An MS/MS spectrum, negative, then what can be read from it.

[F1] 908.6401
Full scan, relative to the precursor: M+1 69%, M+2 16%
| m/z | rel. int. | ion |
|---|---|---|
| 96.9587 | 40 |  |
| 168.0417 | 40 |  |
| 212.1477 | 20 |  |
| 222.2433 | 20 |  |
| 224.0693 | 36 |  |
| 259.2439 | 21 |  |
| 283.2639 | 329 | C18H35O2- |
| 301.2179 | 63 | C20H29O2- |
| 303.2328 | 271 | C20H31O2- |
| 311.2951 | 153 | C20H39O2- |
| 313.2897 | 55 | C23H37- |
| 329.2072 | 30 |  |
| 329.2487 | 359 | C22H33O2- |
| 331.2680 | 19 |  |
| 337.3110 | 128 | C22H41O2- |
| 357.2281 | 28 |  |
| 357.2795 | 764 | C24H37O2- |
| 483.8019 | 23 |  |
| 508.3409 | 69 | C25H51NO7P- |
| 562.3881 | 22 |  |
| 725.7723 | 21 |  |
| 848.6179 | 999 | C49H87NO8P- (loss of C2H4O2) |
Assignment: PC 42:5, C50H90NO8P, [M+HCOO]-; phosphatidylcholine by its class-specific fragments. Sum composition; the individual chains are not resolved. Retention 657 s. Collision energy 25.

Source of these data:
Source: Mus musculus
Instrument: Thermo Q Exactive Plus Orbitrap
Preparation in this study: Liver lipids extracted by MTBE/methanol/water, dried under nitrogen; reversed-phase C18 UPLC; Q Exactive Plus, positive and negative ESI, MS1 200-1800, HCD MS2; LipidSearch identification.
Material: liver
Method: negative mode, reversed phase C18
Genotype: wild type
Time: 3 h NAC
Treatment: 24 h fasting then N-acetylcysteine
Title: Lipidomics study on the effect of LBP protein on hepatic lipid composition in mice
